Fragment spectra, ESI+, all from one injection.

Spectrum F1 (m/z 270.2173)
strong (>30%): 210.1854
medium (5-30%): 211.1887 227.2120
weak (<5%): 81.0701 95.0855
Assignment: Ion C14H28N3O2+, likely [M+H]+ of C14H27N3O2; structure open. tR 155 s.
Peak assignments: 210.1854 C13H24NO+ | 227.2120 C13H27N2O+

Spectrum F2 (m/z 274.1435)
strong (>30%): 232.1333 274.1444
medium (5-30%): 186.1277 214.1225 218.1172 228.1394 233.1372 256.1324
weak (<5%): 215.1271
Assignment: Ion C16H20NO3+, likely [M+H]+ of C16H19NO3; structure open. tR 155 s.
Peak assignments: 186.1277 C13H16N+ | 214.1225 C14H16NO+ | 218.1172 C13H16NO2+ | 228.1394 C15H18NO+ | 232.1333 C14H18NO2+ | 256.1324 C16H18NO2+ | 274.1444 C16H20NO3+ (precursor)

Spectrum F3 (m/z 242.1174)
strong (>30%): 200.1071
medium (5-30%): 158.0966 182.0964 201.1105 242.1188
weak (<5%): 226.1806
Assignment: Ion formula C15H16NO2+; adduct and structure open. tR 158 s.
Peak assignments: 158.0966 C11H12N+ | 182.0964 C13H12N+ | 200.1071 C13H14NO+ | 242.1188 C15H16NO2+ (precursor)

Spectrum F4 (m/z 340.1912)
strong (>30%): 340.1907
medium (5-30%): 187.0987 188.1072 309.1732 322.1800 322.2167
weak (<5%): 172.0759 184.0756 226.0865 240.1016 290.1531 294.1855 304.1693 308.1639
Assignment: Ion formula C21H26NO3+; adduct and structure open. tR 160 s.
Peak assignments: 172.0759 C11H10NO+ | 184.0756 C12H10NO+ | 187.0987 C12H13NO+• | 188.1072 C12H14NO+ | 226.0865 C14H12NO2+ | 240.1016 C15H14NO2+ | 290.1531 C20H20NO+ | 294.1855 C20H24NO+ | 304.1693 C21H22NO+ | 308.1639 C20H22NO2+ | 309.1732 C20H23NO2+• | 322.1800 C21H24NO2+ | 340.1907 C21H26NO3+ (precursor)

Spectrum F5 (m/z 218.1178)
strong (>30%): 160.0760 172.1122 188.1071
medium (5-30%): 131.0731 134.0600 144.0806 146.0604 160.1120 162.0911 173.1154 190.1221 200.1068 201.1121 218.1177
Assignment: Ion C13H16NO2+, likely [M+H]+ of C13H15NO2; structure open. tR 160 s.
Possible structures for C13H15NO2 [M+H]+ (probability): 0.08 1-methylspiro[indole-3,4'-oxane]-2-one, CN1C(=O)C2(CCOCC2)c2ccccc21 | 0.04 3-ethyl-1,3-dimethylquinoline-2,4-dione, CCC1(C)C(=O)c2ccccc2N(C)C1=O | 0.03 3-(hydroxymethyl)-1-methyl-3-prop-2-enylindol-2-one, C=CCC1(CO)C(=O)N(C)c2ccccc21 | 0.85 other
Peak assignments: 131.0731 C9H9N+• | 134.0600 C8H8NO+ | 144.0806 C10H10N+ | 146.0604 C9H8NO+ | 160.0760 C10H10NO+ | 160.1120 C11H14N+ | 162.0911 C10H12NO+ | 172.1122 C12H14N+ | 188.1071 C12H14NO+ | 190.1221 C12H16NO+ | 200.1068 C13H14NO+ | 218.1177 C13H16NO2+ (precursor)

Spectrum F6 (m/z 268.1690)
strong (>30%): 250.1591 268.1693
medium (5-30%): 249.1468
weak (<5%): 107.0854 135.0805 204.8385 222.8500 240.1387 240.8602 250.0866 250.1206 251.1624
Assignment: Ion formula C18H22NO+; adduct and structure open. tR 161 s.
Possible structures for C18H21NO [M+H]+ (probability): 0.24 Azacyclonol, OC(c1ccccc1)(c1ccccc1)C1CCNCC1 | 0.10 Pipradrol, OC(c1ccccc1)(c1ccccc1)C1CCCCN1 | 0.03 Cc1cccc(C)c1C(O)C1CCCc2cccnc21 | 0.63 other
Peak assignments: 107.0854 C8H11+ | 135.0805 C9H11O+ | 250.1591 C18H20N+ | 268.1693 C18H22NO+ (precursor)

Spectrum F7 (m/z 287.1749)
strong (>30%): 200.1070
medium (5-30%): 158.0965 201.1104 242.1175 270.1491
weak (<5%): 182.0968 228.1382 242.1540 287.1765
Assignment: Ion formula C17H23N2O2+; adduct and structure open. tR 161 s.
Peak assignments: 158.0965 C11H12N+ | 182.0968 C13H12N+ | 200.1070 C13H14NO+ | 242.1175 C15H16NO2+ | 242.1540 C16H20NO+ | 270.1491 C17H20NO2+ | 287.1765 C17H23N2O2+ (precursor)

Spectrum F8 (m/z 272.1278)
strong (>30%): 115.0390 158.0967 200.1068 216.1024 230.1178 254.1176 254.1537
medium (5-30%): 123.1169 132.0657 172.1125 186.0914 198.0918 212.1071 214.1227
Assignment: Ion formula C16H18NO3+; adduct and structure open. tR 164 s.
Peak assignments: 115.0390 C5H7O3+ | 132.0657 C5H10NO3+ | 158.0967 C11H12N+ | 172.1125 C12H14N+ | 186.0914 C12H12NO+ | 198.0918 C13H12NO+ | 200.1068 C13H14NO+ | 212.1071 C14H14NO+ | 214.1227 C14H16NO+ | 216.1024 C13H14NO2+ | 230.1178 C14H16NO2+ | 254.1176 C16H16NO2+

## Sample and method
Source given for the study: environmental samples
Mass spectrometer: Q Exactive
Study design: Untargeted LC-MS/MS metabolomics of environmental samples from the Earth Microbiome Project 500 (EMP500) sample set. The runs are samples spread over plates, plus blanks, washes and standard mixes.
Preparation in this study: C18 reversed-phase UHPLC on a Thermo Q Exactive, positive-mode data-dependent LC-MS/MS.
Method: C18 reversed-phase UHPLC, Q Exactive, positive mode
Project: EMP 500 Metabolomics
MassIVE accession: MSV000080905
